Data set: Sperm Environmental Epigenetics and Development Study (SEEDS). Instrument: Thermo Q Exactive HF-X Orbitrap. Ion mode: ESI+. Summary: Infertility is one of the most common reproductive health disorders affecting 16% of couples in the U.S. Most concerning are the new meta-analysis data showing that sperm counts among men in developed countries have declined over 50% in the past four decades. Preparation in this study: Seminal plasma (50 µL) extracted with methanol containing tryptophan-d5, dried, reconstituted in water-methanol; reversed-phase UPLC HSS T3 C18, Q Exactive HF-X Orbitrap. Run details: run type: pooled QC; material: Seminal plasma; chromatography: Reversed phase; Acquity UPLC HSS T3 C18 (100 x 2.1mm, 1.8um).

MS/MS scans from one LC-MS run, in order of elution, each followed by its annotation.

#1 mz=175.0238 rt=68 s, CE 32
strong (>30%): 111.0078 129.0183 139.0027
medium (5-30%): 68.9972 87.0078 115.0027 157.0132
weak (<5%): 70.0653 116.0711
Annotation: The ion is C6H7O6+. Possibly formed in the source. (p = 1.00).
Fragment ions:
- 157.0132 C6H5O5+ (loss of H2O)
- 129.0183 C5H5O4+ (loss of CH2O2)
- 115.0027 C4H3O4+ (loss of C2H4O2)
- 111.0078 C5H3O3+ (loss of CH2O2 + H2O)
- 87.0078 C3H3O3+ (loss of C3H4O3)
- 68.9972 C3HO2+ (loss of C3H6O4)

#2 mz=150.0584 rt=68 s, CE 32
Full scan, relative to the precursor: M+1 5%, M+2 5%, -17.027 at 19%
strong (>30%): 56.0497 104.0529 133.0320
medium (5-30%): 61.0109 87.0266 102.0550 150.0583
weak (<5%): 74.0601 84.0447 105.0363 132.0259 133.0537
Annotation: Neutral formula C5H11NO2S ([M+H]+); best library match Methionine, SMILES CSCCC(N)C(=O)O.
Fragment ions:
- 150.0583 C5H12NO2S+ precursor
- 133.0320 C5H9O2S+ (loss of NH3)
- 105.0363 C4H9OS+ (loss of CH3NO)
- 104.0529 C4H10NS+ (loss of CH2O2)
- 102.0550 C4H8NO2+ (loss of CH4S)
- 87.0266 C4H7S+ (loss of CH5NO2)
- 84.0447 C4H6NO+ (loss of CH6OS)
- 74.0601 C3H8NO+ (loss of C2H4OS)
- 61.0109 C2H5S+ (loss of C3H7NO2)
- 56.0497 C3H6N+ (loss of C2H6O2S)

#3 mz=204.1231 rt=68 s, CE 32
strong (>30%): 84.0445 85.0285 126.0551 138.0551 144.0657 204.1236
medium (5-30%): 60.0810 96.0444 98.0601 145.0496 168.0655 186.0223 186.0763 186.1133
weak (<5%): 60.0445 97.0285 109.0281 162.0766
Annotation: The ion is C9H18NO4+. Possibly formed in the source. (p = 1.00).
Fragment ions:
- 204.1236 C9H18NO4+ precursor
- 186.1133 C9H16NO3+ (loss of H2O)
- 145.0496 C6H9O4+ (loss of C3H9N)
- 144.0657 C6H10NO3+ (loss of C3H8O)
- 138.0551 C7H8NO2+ (loss of C2H10O2)
- 126.0551 C6H8NO2+ (loss of C3H10O2)
- 109.0281 C6H5O2+ (loss of C3H13NO2)
- 98.0601 C5H8NO+ (loss of C4H10O3)
- 97.0285 C5H5O2+ (loss of C4H13NO2)
- 96.0444 C5H6NO+ (loss of C4H12O3)
- 85.0285 C4H5O2+ (loss of C5H13NO2)
- 84.0445 C4H6NO+ (loss of C5H12O3)
- 60.0810 C3H10N+ (loss of C6H8O4)
- 60.0445 C2H6NO+ (loss of C7H12O3)

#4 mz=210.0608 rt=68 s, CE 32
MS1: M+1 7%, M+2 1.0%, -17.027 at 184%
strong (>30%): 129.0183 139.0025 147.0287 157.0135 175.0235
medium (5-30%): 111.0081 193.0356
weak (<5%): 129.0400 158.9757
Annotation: Putatively Citric acid (C6H8O7, [M+NH4]+): C(=O)(O)CC(O)(CC(=O)O)C(=O)O.
Fragment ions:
- 175.0235 C6H7O6+ (loss of H2O + NH3)
- 157.0135 C6H5O5+ (loss of 2 H2O + NH3)
- 147.0287 C5H7O5+ (loss of CH5NO2)
- 129.0183 C5H5O4+ (loss of CH7NO3)
- 111.0081 C5H3O3+ (loss of CH9NO4)

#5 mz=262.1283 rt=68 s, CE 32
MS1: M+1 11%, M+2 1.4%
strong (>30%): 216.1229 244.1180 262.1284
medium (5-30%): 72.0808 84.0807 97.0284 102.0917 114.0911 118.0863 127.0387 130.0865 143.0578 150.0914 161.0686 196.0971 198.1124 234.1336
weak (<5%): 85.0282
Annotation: The ion is C11H20NO6+. Likely class: Carboxylic acids and derivatives. (p = 1.00).
Fragment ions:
- 262.1284 C11H20NO6+ precursor
- 244.1180 C11H18NO5+ (loss of H2O)
- 234.1336 C10H20NO5+ (loss of CO)
- 216.1229 C10H18NO4+ (loss of CH2O2)
- 198.1124 C10H16NO3+ (loss of CH2O2 + H2O)
- 196.0971 C10H14NO3+ (loss of CH6O3)
- 150.0914 C9H12NO+ (loss of C2H8O5)
- 130.0865 C6H12NO2+ (loss of C5H8O4)
- 127.0387 C6H7O3+ (loss of C5H13NO3)
- 118.0863 C5H12NO2+ (loss of C6H8O4)
- 114.0911 C6H12NO+ (loss of C5H8O5)
- 102.0917 C5H12NO+ (loss of C6H8O5)
- 97.0284 C5H5O2+ (loss of C6H15NO4)
- 85.0282 C4H5O2+ (loss of C7H15NO4)
- 84.0807 C5H10N+ (loss of C6H10O6)
- 72.0808 C4H10N+ (loss of C7H10O6)

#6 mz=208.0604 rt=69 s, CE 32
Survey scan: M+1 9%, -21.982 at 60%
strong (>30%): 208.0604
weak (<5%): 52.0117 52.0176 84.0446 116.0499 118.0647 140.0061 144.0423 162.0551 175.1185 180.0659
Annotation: Ion C10H10NO4+, likely [M+H]+ of C10H9NO4; structure open. (p = 0.76).
Structure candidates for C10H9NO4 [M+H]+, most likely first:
- 5-(3-carboxyprop-1-enyl)pyridine-2-carboxylic acid, O=C(O)CC=Cc1ccc(C(=O)O)nc1 34%
- other 66%
Fragment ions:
- 208.0604 C10H10NO4+ precursor
- 180.0659 C9H10NO3+ (loss of CO)
- 162.0551 C9H8NO2+ (loss of CH2O2)
- 118.0647 C8H8N+ (loss of C2H2O4)
- 116.0499 C8H6N+ (loss of C2H4O4)
- 84.0446 C4H6NO+ (loss of C6H4O3)
- 52.0176 C3H2N+ (loss of C7H8O4)

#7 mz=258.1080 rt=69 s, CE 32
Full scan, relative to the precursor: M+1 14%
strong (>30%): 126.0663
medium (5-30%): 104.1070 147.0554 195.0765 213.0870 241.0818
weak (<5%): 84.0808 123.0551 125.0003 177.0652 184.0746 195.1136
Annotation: Ion C10H16N3O5+, likely [M+H]+ of C10H15N3O5; structure open. (p = 0.99).
Structure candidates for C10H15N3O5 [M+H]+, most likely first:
- 5-Methylcytidine, Cc1cn(C2OC(CO)C(O)C2O)c(=O)nc1N 23%
- Cc1cnc(=O)[nH]c1NC1OC(CO)C(O)C1O 9%
- other 68%
Fragment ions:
- 241.0818 C10H13N2O5+ (loss of NH3)
- 213.0870 C9H13N2O4+ (loss of CH3NO)
- 195.0765 C9H11N2O3+ (loss of CH5NO2)
- 147.0554 C8H7N2O+ (loss of C2H9NO4)
- 126.0663 C5H8N3O+ (loss of C5H8O4)

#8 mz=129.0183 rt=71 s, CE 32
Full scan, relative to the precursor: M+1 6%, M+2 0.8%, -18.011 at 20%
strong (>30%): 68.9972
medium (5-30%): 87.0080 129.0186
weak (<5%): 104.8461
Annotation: The ion is C5H5O4+. Possibly formed in the source. (p = 0.99).
Fragment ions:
- 129.0186 C5H5O4+ precursor
- 87.0080 C3H3O3+ (loss of C2H2O)
- 68.9972 C3HO2+ (loss of C2H4O2)

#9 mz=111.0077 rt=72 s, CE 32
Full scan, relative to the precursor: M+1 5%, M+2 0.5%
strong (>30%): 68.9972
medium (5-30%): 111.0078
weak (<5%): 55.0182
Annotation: The ion is C5H3O3+. (p = 0.96).
Fragment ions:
- 111.0078 C5H3O3+ precursor
- 68.9972 C3HO2+ (loss of C2H2O)
- 55.0182 C3H3O+ (loss of C2O2)

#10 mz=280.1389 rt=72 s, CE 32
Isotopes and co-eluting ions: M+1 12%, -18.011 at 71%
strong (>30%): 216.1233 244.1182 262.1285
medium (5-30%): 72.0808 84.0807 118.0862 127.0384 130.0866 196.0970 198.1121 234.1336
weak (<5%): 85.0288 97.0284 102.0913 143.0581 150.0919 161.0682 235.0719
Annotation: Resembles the [M+H]+ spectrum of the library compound (CC(C)CC(NC(C=O)C(O)C(O)C(O)CO)C(=O)O, m/z 294.1547); the precursor differs by -CH2. Likely C11H21NO7, observed as [M+H]+. Probably one CH2 fewer (demethylated form or lower homolog); the site is not known. The link is tentative.
Fragment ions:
- 262.1285 C11H20NO6+ (loss of H2O)
- 244.1182 C11H18NO5+ (loss of 2 H2O)
- 234.1336 C10H20NO5+ (loss of CH2O2)
- 216.1233 C10H18NO4+ (loss of CH2O2 + H2O)
- 198.1121 C10H16NO3+ (loss of CH6O4)
- 196.0970 C10H14NO3+ (loss of CH8O4)
- 150.0919 C9H12NO+ (loss of C2H10O6)
- 127.0384 C6H7O3+ (loss of C5H15NO4)
- 118.0862 C5H12NO2+ (loss of C6H10O5)
- 97.0284 C5H5O2+ (loss of C6H17NO5)
- 85.0288 C4H5O2+ (loss of C7H17NO5)
- 72.0808 C4H10N+

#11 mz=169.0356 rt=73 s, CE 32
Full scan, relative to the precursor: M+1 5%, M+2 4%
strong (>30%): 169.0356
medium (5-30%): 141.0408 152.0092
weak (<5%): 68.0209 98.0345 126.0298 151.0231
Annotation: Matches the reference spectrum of Uric acid. Formula C5H4N4O3, ion [M+H]+, structure O=c1[nH]c(=O)c2[nH]c(=O)[nH]c2[nH]1. Stereochemistry is not determined.
Fragment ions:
- 169.0356 C5H5N4O3+ precursor
- 141.0408 C4H5N4O2+ (loss of CO)
- 126.0298 C4H4N3O2+ (loss of HNCO)
- 98.0345 C3H4N3O+ (loss of C2HNO2)

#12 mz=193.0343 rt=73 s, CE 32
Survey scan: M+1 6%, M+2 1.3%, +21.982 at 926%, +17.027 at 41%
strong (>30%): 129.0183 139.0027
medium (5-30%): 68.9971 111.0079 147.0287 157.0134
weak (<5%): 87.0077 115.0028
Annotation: Neutral formula C6H8O7 ([M+H]+); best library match Citric acid, SMILES O=C(O)CC(O)(CC(=O)O)C(=O)O.
Fragment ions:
- 157.0134 C6H5O5+ (loss of 2 H2O)
- 147.0287 C5H7O5+ (loss of CH2O2)
- 129.0183 C5H5O4+ (loss of CH2O2 + H2O)
- 115.0028 C4H3O4+ (loss of C2H6O3)
- 111.0079 C5H3O3+ (loss of CH6O4)
- 87.0077 C3H3O3+ (loss of C3H6O4)
- 68.9971 C3HO2+ (loss of C3H8O5)

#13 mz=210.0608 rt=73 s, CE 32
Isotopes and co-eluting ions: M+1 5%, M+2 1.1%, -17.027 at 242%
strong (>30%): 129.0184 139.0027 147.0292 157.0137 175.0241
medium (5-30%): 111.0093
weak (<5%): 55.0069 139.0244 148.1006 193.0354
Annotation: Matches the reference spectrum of Citric acid. Formula C6H8O7, ion [M+NH4]+, structure O=C(O)CC(O)(CC(=O)O)C(=O)O.
Fragment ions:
- 193.0354 C6H9O7+ (loss of NH3)
- 175.0241 C6H7O6+ (loss of H2O + NH3)
- 157.0137 C6H5O5+ (loss of 2 H2O + NH3)
- 147.0292 C5H7O5+ (loss of CH5NO2)
- 129.0184 C5H5O4+ (loss of CH7NO3)

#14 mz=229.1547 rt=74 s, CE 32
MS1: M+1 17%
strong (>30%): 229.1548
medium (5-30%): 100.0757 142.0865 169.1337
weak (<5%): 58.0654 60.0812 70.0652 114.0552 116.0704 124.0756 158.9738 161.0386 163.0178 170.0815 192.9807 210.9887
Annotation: The ion is C11H21N2O3+. (p = 0.90).
Structure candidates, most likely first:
- Tmap, CC(C(=O)N1CCCC1C(=O)[O-])[N+](C)(C)C as [M]+ 9%
- C[N+](C)(C)CC(=O)N1CCCC1CC(=O)O as [M]+ (in silico) 6%
- other 85%
Fragment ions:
- 229.1548 C11H21N2O3+ precursor
- 170.0815 C8H12NO3+ (loss of C3H9N)
- 169.1337 C9H17N2O+ (loss of C2H4O2)
- 142.0865 C7H12NO2+ (loss of C4H9NO)
- 124.0756 C7H10NO+ (loss of C4H11NO2)
- 116.0704 C5H10NO2+ (loss of C6H11NO)
- 114.0552 C5H8NO2+ (loss of C6H13NO)
- 100.0757 C5H10NO+ (loss of C6H11NO2)
- 70.0652 C4H8N+ (loss of C7H13NO3)
- 60.0812 C3H10N+ (loss of C8H11NO3)
- 58.0654 C3H8N+ (loss of C8H13NO3)

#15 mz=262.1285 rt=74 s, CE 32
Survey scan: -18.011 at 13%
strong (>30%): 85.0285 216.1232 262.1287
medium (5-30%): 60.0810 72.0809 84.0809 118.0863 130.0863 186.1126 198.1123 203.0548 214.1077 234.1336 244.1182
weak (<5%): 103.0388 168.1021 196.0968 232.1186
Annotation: [M+H]+ of CAR 4:1;O2, C11H19NO6 (rule-based lipid annotation). Co-elutes with 10, which gives this ion as a fragment: possibly formed in the source.
Fragment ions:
- 262.1287 C11H20NO6+ precursor
- 244.1182 C11H18NO5+ (loss of H2O)
- 234.1336 C10H20NO5+ (loss of CO)
- 232.1186 C10H18NO5+ (loss of CH2O)
- 216.1232 C10H18NO4+ (loss of CH2O2)
- 214.1077 C10H16NO4+ (loss of CH4O2)
- 203.0548 C8H11O6+ (loss of C3H9N)
- 198.1123 C10H16NO3+ (loss of CH2O2 + H2O)
- 196.0968 C10H14NO3+ (loss of CH6O3)
- 186.1126 C9H16NO3+ (loss of C2H4O3)
- 168.1021 C9H14NO2+ (loss of C2H6O4)
- 130.0863 C6H12NO2+ (loss of C5H8O4)
- 118.0863 C5H12NO2+ (loss of C6H8O4)
- 103.0388 C4H7O3+ (loss of C7H13NO3)
- 85.0285 C4H5O2+ (loss of C7H15NO4)
- 84.0809 C5H10N+ (loss of C6H10O6)
- 72.0809 C4H10N+ (loss of C7H10O6)
- 60.0810 C3H10N+

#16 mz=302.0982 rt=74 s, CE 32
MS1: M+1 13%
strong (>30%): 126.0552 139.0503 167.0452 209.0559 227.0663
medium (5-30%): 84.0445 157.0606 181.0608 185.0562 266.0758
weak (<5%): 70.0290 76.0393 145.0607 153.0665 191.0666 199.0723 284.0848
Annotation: The ion is C11H16N3O7+. (p = 0.99).
Fragment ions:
- 227.0663 C9H11N2O5+ (loss of C2H5NO2)
- 209.0559 C9H9N2O4+ (loss of C2H7NO3)
- 191.0666 C6H11N2O5+ (loss of C5H5NO2)
- 185.0562 C7H9N2O4+ (loss of C4H7NO3)
- 181.0608 C8H9N2O3+ (loss of C3H7NO4)
- 167.0452 C7H7N2O3+ (loss of C4H9NO4)
- 157.0606 C6H9N2O3+ (loss of C5H7NO4)
- 139.0503 C6H7N2O2+ (loss of C5H9NO5)
- 126.0552 C6H8NO2+ (loss of C5H8N2O5)
- 84.0445 C4H6NO+

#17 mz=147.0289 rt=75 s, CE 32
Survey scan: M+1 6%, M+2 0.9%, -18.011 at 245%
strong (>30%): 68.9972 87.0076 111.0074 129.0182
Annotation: The ion is C5H7O5+. Possibly formed in the source. (p = 1.00).
Fragment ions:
- 129.0182 C5H5O4+ (loss of H2O)
- 111.0074 C5H3O3+ (loss of 2 H2O)
- 87.0076 C3H3O3+ (loss of C2H4O2)
- 68.9972 C3HO2+ (loss of C2H6O3)

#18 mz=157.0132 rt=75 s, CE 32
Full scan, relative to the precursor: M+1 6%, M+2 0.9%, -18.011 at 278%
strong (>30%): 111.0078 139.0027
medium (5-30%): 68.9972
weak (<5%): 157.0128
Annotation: The ion is C6H5O5+. Possibly formed in the source. (p = 1.00).
Fragment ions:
- 157.0128 C6H5O5+ precursor
- 111.0078 C5H3O3+ (loss of CH2O2)
- 68.9972 C3HO2+ (loss of C3H4O3)

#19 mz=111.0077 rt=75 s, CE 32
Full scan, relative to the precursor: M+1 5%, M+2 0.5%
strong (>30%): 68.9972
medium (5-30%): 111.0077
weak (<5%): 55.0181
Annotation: The ion is C5H3O3+. (p = 0.96).
Fragment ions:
- 111.0077 C5H3O3+ precursor
- 68.9972 C3HO2+ (loss of C2H2O)
- 55.0181 C3H3O+ (loss of C2O2)

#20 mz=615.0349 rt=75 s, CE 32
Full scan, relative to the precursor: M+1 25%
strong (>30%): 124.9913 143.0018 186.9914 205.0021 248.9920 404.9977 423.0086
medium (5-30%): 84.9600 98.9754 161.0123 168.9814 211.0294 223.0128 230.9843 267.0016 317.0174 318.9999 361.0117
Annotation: No annotation.

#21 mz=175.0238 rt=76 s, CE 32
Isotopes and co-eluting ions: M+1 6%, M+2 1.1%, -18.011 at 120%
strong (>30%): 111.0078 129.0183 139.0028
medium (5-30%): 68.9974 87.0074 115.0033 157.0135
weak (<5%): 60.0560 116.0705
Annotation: The ion is C6H7O6+. Possibly formed in the source. (p = 1.00).
Fragment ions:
- 157.0135 C6H5O5+ (loss of H2O)
- 129.0183 C5H5O4+ (loss of CH2O2)
- 115.0033 C4H3O4+ (loss of C2H4O2)
- 111.0078 C5H3O3+ (loss of CH2O2 + H2O)
- 87.0074 C3H3O3+ (loss of C3H4O3)
- 68.9974 C3HO2+ (loss of C3H6O4)

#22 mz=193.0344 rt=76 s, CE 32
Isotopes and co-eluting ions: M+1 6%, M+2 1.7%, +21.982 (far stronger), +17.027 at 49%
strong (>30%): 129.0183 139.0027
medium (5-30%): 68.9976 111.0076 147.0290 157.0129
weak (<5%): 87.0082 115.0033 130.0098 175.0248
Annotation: C6H8O7, seen as [M+H]+. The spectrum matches Citric acid, O=C(O)CC(O)(CC(=O)O)C(=O)O (MSI level 2).
Fragment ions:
- 157.0129 C6H5O5+ (loss of 2 H2O)
- 147.0290 C5H7O5+ (loss of CH2O2)
- 129.0183 C5H5O4+ (loss of CH2O2 + H2O)
- 115.0033 C4H3O4+ (loss of C2H6O3)
- 111.0076 C5H3O3+ (loss of CH6O4)
- 87.0082 C3H3O3+ (loss of C3H6O4)
- 68.9976 C3HO2+ (loss of C3H8O5)

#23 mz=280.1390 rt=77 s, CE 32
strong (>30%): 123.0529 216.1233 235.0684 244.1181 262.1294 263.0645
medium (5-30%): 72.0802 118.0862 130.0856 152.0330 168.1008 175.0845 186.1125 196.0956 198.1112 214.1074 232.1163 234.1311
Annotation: Ion C11H22NO7+, likely [M+H]+ of C11H21NO7; structure open. (p = 0.95).
Fragment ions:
- 262.1294 C11H20NO6+ (loss of H2O)
- 244.1181 C11H18NO5+ (loss of 2 H2O)
- 216.1233 C10H18NO4+ (loss of CH2O2 + H2O)
- 214.1074 C10H16NO4+ (loss of CH6O3)
- 186.1125 C9H16NO3+ (loss of C2H6O4)
- 130.0856 C6H12NO2+ (loss of C5H10O5)
- 118.0862 C5H12NO2+ (loss of C6H10O5)
- 72.0802 C4H10N+

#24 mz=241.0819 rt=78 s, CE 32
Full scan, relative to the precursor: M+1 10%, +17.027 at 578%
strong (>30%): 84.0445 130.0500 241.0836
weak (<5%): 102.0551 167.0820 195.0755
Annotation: The ion is C10H13N2O5+. Likely class: Carboxylic acids and derivatives. (p = 0.99).
Fragment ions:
- 241.0836 C10H13N2O5+ precursor
- 130.0500 C5H8NO3+ (loss of C5H5NO2)
- 84.0445 C4H6NO+ (loss of C6H7NO4)

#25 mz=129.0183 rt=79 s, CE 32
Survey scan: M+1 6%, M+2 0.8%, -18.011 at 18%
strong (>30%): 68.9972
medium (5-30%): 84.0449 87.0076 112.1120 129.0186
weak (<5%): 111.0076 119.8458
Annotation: The ion is C5H5O4+. Possibly formed in the source. (p = 0.99).
Fragment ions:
- 129.0186 C5H5O4+ precursor
- 111.0076 C5H3O3+ (loss of H2O)
- 87.0076 C3H3O3+ (loss of C2H2O)
- 68.9972 C3HO2+ (loss of C2H4O2)

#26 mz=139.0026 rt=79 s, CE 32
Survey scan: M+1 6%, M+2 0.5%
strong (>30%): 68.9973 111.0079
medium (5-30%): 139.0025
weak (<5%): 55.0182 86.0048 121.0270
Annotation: The ion is C6H3O4+. (p = 1.00).
Structure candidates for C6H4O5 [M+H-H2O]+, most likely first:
- 2-hydroxy-6-oxopyran-4-carboxylic acid, O=C(O)c1cc(O)oc(=O)c1 5%
- 4-hydroxy-6-oxopyran-3-carboxylic acid, O=C(O)c1coc(=O)cc1O 5%
- 4-hydroxy-6-oxopyran-2-carboxylic acid, O=C(O)c1cc(O)cc(=O)o1 4%
- other 86%
Fragment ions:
- 139.0025 C6H3O4+ precursor
- 111.0079 C5H3O3+ (loss of CO)
- 68.9973 C3HO2+ (loss of C3H2O2)
- 55.0182 C3H3O+ (loss of C3O3)

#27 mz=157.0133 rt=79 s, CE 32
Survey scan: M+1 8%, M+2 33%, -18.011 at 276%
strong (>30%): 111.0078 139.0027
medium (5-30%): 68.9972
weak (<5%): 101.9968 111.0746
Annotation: The ion is C6H5O5+. Possibly formed in the source. (p = 1.00).
Fragment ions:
- 111.0078 C5H3O3+ (loss of CH2O2)
- 68.9972 C3HO2+ (loss of C3H4O3)

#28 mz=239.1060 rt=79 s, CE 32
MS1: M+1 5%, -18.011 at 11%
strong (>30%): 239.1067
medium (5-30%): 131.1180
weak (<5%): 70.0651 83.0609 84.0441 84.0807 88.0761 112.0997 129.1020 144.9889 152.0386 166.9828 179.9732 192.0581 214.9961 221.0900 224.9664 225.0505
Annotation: 4-(2-Hydroxyethyl)-1-piperazineethanesulfonic acid, O=S(=O)(O)CCN1CCN(CCO)CC1 or a close isomer (C8H18N2O4S, [M+H]+). (p = 0.92).
Structure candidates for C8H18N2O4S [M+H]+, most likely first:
- 4-(2-Hydroxyethyl)-1-piperazineethanesulfonic acid, O=S(=O)(O)CCN1CCN(CCO)CC1 36%
- other 64%
Fragment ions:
- 239.1067 C8H19N2O4S+ precursor
- 152.0386 C4H10NO3S+ (loss of C4H9NO)
- 131.1180 C6H15N2O+ (loss of C2H4O3S)
- 129.1020 C6H13N2O+ (loss of C2H6O3S)
- 88.0761 C4H10NO+ (loss of C4H9NO3S)
- 84.0807 C5H10N+ (loss of C3H9NO4S)
- 84.0441 C4H6NO+ (loss of C4H13NO3S)
- 83.0609 C4H7N2+ (loss of C4H12O4S)
- 70.0651 C4H8N+ (loss of C4H11NO4S)

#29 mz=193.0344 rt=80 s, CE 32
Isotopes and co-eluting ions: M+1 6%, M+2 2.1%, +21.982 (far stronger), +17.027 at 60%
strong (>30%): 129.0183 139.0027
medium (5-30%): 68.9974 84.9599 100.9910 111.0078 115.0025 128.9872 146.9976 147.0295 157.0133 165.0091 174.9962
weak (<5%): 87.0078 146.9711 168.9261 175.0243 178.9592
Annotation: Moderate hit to Citric acid, O=C(O)CC(O)(CC(=O)O)C(=O)O; C6H8O7 as [M+H]+. The formula is firmer than the structure.
Fragment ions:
- 157.0133 C6H5O5+ (loss of 2 H2O)
- 147.0295 C5H7O5+ (loss of CH2O2)
- 129.0183 C5H5O4+ (loss of CH2O2 + H2O)
- 115.0025 C4H3O4+ (loss of C2H6O3)
- 111.0078 C5H3O3+ (loss of CH6O4)
- 87.0078 C3H3O3+ (loss of C3H6O4)
- 68.9974 C3HO2+ (loss of C3H8O5)
